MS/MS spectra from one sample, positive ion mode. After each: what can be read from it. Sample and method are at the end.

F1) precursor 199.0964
strong (>30%): 93.070 [C7H9+] 95.086 [C7H11+] 121.065 [C8H9O+ (C2H6O3 lost)] 149.060 [C9H9O2+ (CH6O2 lost)]
medium (5-30%): 91.054 [C7H7+] 92.058 123.080 [C8H11O+ (C2H4O3 lost)] 125.003 139.075 [C8H11O2+ (C2H4O2 lost)] 158.003 167.070 [C9H11O3+ (CH4O lost)] 181.086 [C10H13O3+ (H2O lost)] 185.081 [C9H13O4+ (CH2 lost)] 199.097 [C10H15O4+ precursor]
Call: C10H15O4+; most likely C10H14O4 as [M+H]+. No structure assigned. (p = 0.90). Elutes at 280 s.

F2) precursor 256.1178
strong (>30%): 192.065 [C10H10NO3+ (C2H8O2 lost)] 224.092 [C11H14NO4+ (CH4O lost)]
medium (5-30%): 136.076 [C8H10NO+] 164.071 [C9H10NO2+ (C3H8O3 lost)] 196.097 [C10H14NO3+ (C2H4O2 lost)] 256.117 [C12H18NO5+ precursor]
weak (<5%): 122.060 150.055 168.102
Call: Ion formula C12H18NO5+; adduct and structure open. (p = 1.00). Elutes at 284 s.

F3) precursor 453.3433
strong (>30%): 100.112 [C6H14N+] 209.165 [C12H21N2O+] 210.149 [C12H20NO2+] 435.333 [C24H43N4O3+ (H2O lost)] 453.343 [C24H45N4O4+ precursor]
medium (5-30%): 182.154 [C11H20NO+] 226.191 [C12H24N3O+] 326.280 [C18H36N3O2+] 336.228 [C18H30N3O3+]
weak (<5%): 83.086 [C6H11+] 111.044 [C6H7O2+] 128.070 [C6H10NO2+] 139.086 [C7H11N2O+] 228.159 [C12H22NO3+]
Call: Ion formula C24H45N4O4+; adduct and structure open. Likely class: Lactams. (p = 1.00). Elutes at 281 s.

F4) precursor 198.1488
strong (>30%): 170.154 [C10H20NO+ (CO lost)]
medium (5-30%): 88.112 [C5H14N+] 91.054 [C7H7+] 198.149 [C11H20NO2+ precursor]
weak (<5%): 85.065 [C5H9O+] 110.060 152.143 [C10H18N+ (CH2O2 lost)] 180.138
Call: Ion formula C11H20NO2+; adduct and structure open. (p = 1.00). Elutes at 287 s.

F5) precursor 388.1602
strong (>30%): 247.096 [C14H15O4+] 265.107 [C14H17O5+] 275.092 [C15H15O5+] 293.102 [C15H17O6+ (C2H9NO3 lost)] 307.118 [C16H19O6+ (CH7NO3 lost)] 311.113 [C15H19O7+ (C2H7NO2 lost)] 321.097 [C16H17O7+ (CH9NO2 lost)] 325.129 [C16H21O7+ (CH5NO2 lost)] 353.122 [C17H21O8+ (H2O + NH3 lost)]
medium (5-30%): 189.091 [C12H13O2+] 219.101 221.118 [C13H17O3+] 335.112 [C17H19O7+ (2 H2O + NH3 lost)] 339.107 [C16H19O8+ (CH7NO lost)]
Call: C17H26NO9+; most likely C17H22O9 as [M+NH4]+. No structure assigned. Likely class: Prenol lipids. (p = 0.96). Elutes at 309 s.

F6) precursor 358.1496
strong (>30%): 231.102 [C14H15O3+] 245.118 [C15H17O3+] 249.113 [C14H17O4+] 263.092 [C14H15O5+ (C2H9NO3 lost)] 277.108 [C15H17O5+ (CH7NO3 lost)] 280.121 295.118 [C15H19O6+ (CH5NO2 lost)] 305.138 309.097 [C15H17O7+ (CH7NO lost)] 323.112 [C16H19O7+ (H2O + NH3 lost)] 323.150 326.125 [C15H20NO7+ (CH4O lost)] 341.122 [C16H21O8+ (NH3 lost)] 341.160
Call: Ion formula C16H24NO8+; adduct and structure open. (p = 1.00). Elutes at 297 s.

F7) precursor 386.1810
strong (>30%): 210.149 [C12H20NO2+]
medium (5-30%): 100.112 111.044 [C6H7O2+] 128.071 182.154 [C11H20NO+] 227.175 228.160 [C12H22NO3+] 242.175 [C13H24NO3+] 259.202 319.120 337.212 351.144 [C18H23O7+ (H2O + NH3 lost)] 369.160 369.238
Call: Ion formula C18H28NO8+; adduct and structure open. (p = 0.99). Elutes at 290 s.

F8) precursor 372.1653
strong (>30%): 277.108 [C15H17O5+ (C2H9NO3 lost)] 291.122 [C16H19O5+ (CH7NO3 lost)] 305.101 [C16H17O6+ (CH9NO2 lost)] 309.133 [C16H21O6+ (CH5NO2 lost)] 319.118 [C17H19O6+ (2 H2O + NH3 lost)] 323.113 [C16H19O7+ (CH7NO lost)] 337.128 [C17H21O7+ (H2O + NH3 lost)] 355.138 [C17H23O8+ (NH3 lost)]
medium (5-30%): 189.091 [C12H13O2+] 203.107 [C13H15O2+] 231.102 [C14H15O3+] 259.097 [C15H15O4+] 273.112 [C16H17O4+ (CH9NO4 lost)] 340.139 [C16H22NO7+ (CH4O lost)]
Call: Ion formula C17H26NO8+; adduct and structure open. (p = 1.00). Elutes at 288 s.

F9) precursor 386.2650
strong (>30%): 210.149 [C12H20NO2+]
medium (5-30%): 100.112 [C6H14N+] 111.044 [C6H7O2+] 128.071 [C6H10NO2+] 140.071 [C7H10NO2+] 182.154 [C11H20NO+] 227.176 [C12H23N2O2+] 228.159 [C12H22NO3+] 242.175 [C13H24NO3+] 259.202 [C13H27N2O3+] 337.212 [C18H29N2O4+ (CH7NO lost)] 354.238 [C18H32N3O4+ (CH4O lost)] 369.239 [C19H33N2O5+ (NH3 lost)] 386.269 [C19H36N3O5+ precursor]
Call: C19H36N3O5+; most likely C19H35N3O5 as [M+H]+. No structure assigned. (p = 0.92). Elutes at 289 s.

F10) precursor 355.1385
strong (>30%): 355.138 [C17H23O8+ precursor]
medium (5-30%): 157.102 [C12H13+] 175.075 [C11H11O2+] 189.091 [C12H13O2+] 199.076 217.086 [C13H13O3+] 231.102 [C14H15O3+] 245.118 [C15H17O3+] 277.109 291.124 [C16H19O5+ (CH2O2 + H2O lost)] 309.135 [C16H21O6+ (CH2O2 lost)] 319.119 [C17H19O6+ (2 H2O lost)] 323.118 337.127 [C17H21O7+ (H2O lost)]
Call: Ion formula C17H23O8+; adduct and structure open. (p = 1.00). Elutes at 291 s.

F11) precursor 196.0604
strong (>30%): 140.034 [C6H6NO3+ (C3H4O lost)] 182.045 [C8H8NO4+ (CH2 lost)] 196.061 [C9H10NO4+ precursor]
medium (5-30%): 113.964 131.974
weak (<5%): 136.076 154.050 178.123
Call: C9H10NO4+; most likely C9H9NO4 as [M+H]+. No structure assigned. Likely class: Pyridines and derivatives. (p = 0.97). Elutes at 276 s.
Candidates for C9H9NO4 [M+H]+, with the chance of each: COC(=O)c1cccc(C(=O)OC)n1 (0.37) | none of these (0.63)

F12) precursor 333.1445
strong (>30%): 241.098 [C14H13N2O2+ (C3H8O3 lost)] 283.108 [C16H15N2O3+ (CH6O2 lost)] 301.118 [C16H17N2O4+ (CH4O lost)] 333.143 [C17H21N2O5+ precursor]
medium (5-30%): 226.074 229.098 [C13H13N2O2+] 255.114 [C15H15N2O2+ (C2H6O3 lost)] 268.084 315.134 [C17H19N2O4+ (H2O lost)]
weak (<5%): 95.049 109.065 173.097 238.087 292.118
Call: C17H21N2O5+; most likely C17H20N2O5 as [M+H]+. No structure assigned. (p = 0.89). Elutes at 278 s.

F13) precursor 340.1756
strong (>30%): 95.086 [C7H11+] 114.091 [C6H12NO+] 175.112 [C12H15O+] 203.107 [C13H15O2+] 294.170 [C16H24NO4+ (CH2O2 lost)] 340.176 [C17H26NO6+ precursor]
medium (5-30%): 161.096 [C11H13O+] 202.122 [C13H16NO+] 207.138 [C13H19O2+] 234.150 [C14H20NO2+] 262.109 262.143 [C15H20NO3+ (C2H6O3 lost)] 305.139 [C17H21O5+ (H2O + NH3 lost)] 308.113
Call: Ion formula C17H26NO6+; adduct and structure open. (p = 1.00). Elutes at 312 s.

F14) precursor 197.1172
strong (>30%): 107.086 [C8H11+ (C3H6O3 lost)] 133.101 [C10H13+ (CH2O2 + H2O lost)] 135.117 [C10H15+ (CH2O3 lost)] 161.096 [C11H13O+ (2 H2O lost)] 179.107 [C11H15O2+ (H2O lost)] 197.117 [C11H17O3+ precursor]
medium (5-30%): 91.054 [C7H7+] 93.070 [C7H9+] 105.070 [C8H9+ (C3H8O3 lost)] 109.101 [C8H13+ (C3H4O3 lost)] 137.060 [C8H9O2+ (C3H8O lost)] 137.096 [C9H13O+ (C2H4O2 lost)] 151.112 [C10H15O+ (CH2O2 lost)]
weak (<5%): 121.065 [C8H9O+ (C3H8O2 lost)]
Call: Level 2: Loliolide | C11H16O3 | [M+H]+ | CC1(C)CC(O)CC2(C)OC(=O)C=C12. (Benzofurans). Elutes at 297 s.

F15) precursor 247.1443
strong (>30%): 202.123 [C13H16NO+ (CH3NO lost)] 230.118 [C14H16NO2+ (NH3 lost)] 247.145 [C14H19N2O2+ precursor]
medium (5-30%): 146.060 [C9H8NO+] 169.086 173.082 173.108 [C11H13N2+ (C3H6O2 lost)] 174.092 [C11H12NO+ (C3H7NO lost)] 174.128 [C12H16N+ (C2H3NO2 lost)] 188.107 [C12H14NO+ (C2H5NO lost)] 206.082 212.107 [C14H14NO+ (H2O + NH3 lost)] 215.118 [C13H15N2O+ (CH4O lost)]
weak (<5%): 176.108
Call: Ion formula C14H19N2O2+; adduct and structure open. (p = 1.00). Elutes at 303 s.

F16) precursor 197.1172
strong (>30%): 107.086 [C8H11+ (C3H6O3 lost)] 133.101 [C10H13+ (CH2O2 + H2O lost)] 135.117 [C10H15+ (CH2O3 lost)] 161.096 [C11H13O+ (2 H2O lost)] 179.107 [C11H15O2+ (H2O lost)] 197.117 [C11H17O3+ precursor]
medium (5-30%): 91.054 [C7H7+] 93.070 [C7H9+] 105.070 [C8H9+ (C3H8O3 lost)] 109.101 [C8H13+ (C3H4O3 lost)] 119.086 [C9H11+ (C2H6O3 lost)] 137.060 [C8H9O2+ (C3H8O lost)] 137.096 [C9H13O+ (C2H4O2 lost)] 151.112 [C10H15O+ (CH2O2 lost)]
Call: [M+H]+, C11H16O3, CC1(C)CC(O)CC2(C)OC(=O)C=C12, Loliolide [level 2]. Class: Organoheterocyclic compounds / Benzofurans. Elutes at 274 s.

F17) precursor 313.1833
strong (>30%): 141.037 [C7H9OS+] 295.173 [C17H27O2S+ (H2O lost)] 313.184 [C17H29O3S+ precursor]
medium (5-30%): 81.070 [C6H9+] 97.011 [C5H5S+] 111.026 [C6H7S+] 113.042 [C6H9S+] 123.117 [C9H15+] 131.086 [C10H11+] 145.101 [C11H13+] 157.032 [C7H9O2S+] 159.047 [C7H11O2S+] 227.110 [C12H19O2S+ (C5H10O lost)] 249.167 [C16H25S+ (CH2O2 + H2O lost)]
Call: Tentative composition C17H29O3S+. (p = 0.85). Elutes at 271 s.

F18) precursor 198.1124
strong (>30%): 138.091 [C8H12NO+ (C2H4O2 lost)] 166.086 [C9H12NO2+ (CH4O lost)]
medium (5-30%): 91.054 [C7H7+] 198.113 [C10H16NO3+ precursor]
weak (<5%): 95.086 [C7H11+] 115.964 124.076
Call: Ion formula C10H16NO3+; adduct and structure open. (p = 1.00). Elutes at 271 s.

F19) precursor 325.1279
strong (>30%): 201.091 [C13H13O2+] 247.096 [C14H15O4+ (C2H6O3 lost)] 257.117 289.143 325.127 [C16H21O7+ precursor]
medium (5-30%): 159.080 [C11H11O+] 219.102 [C13H15O3+] 229.122 [C15H17O2+ (CH4O5 lost)] 248.129 275.129 280.156 293.109 307.122 307.154
Call: Ion formula C16H21O7+; adduct and structure open. (p = 0.98). Elutes at 301 s.

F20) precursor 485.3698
strong (>30%): 100.112 [C6H14N+] 485.370 [C25H49N4O5+ precursor]
medium (5-30%): 182.154 [C11H20NO+] 209.165 [C12H21N2O+] 210.149 [C12H20NO2+] 227.175 [C12H23N2O2+]
weak (<5%): 83.086 [C6H11+] 128.071 [C6H10NO2+] 228.159 [C12H22NO3+] 242.175 [C13H24NO3+] 259.203 [C13H27N2O3+] 343.307 [C18H39N4O2+] 453.345 [C24H45N4O4+ (CH4O lost)] 467.362
Call: C25H49N4O5+; most likely C25H48N4O5 as [M+H]+. No structure assigned. (p = 0.99). Elutes at 278 s.

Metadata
Source given for the study: environmental samples
Acquired on: Q Exactive
Material: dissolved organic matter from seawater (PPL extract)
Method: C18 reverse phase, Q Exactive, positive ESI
Extract: solid phase extraction (PPL), methanol
Study: Lab ETNP 2017 and 2018
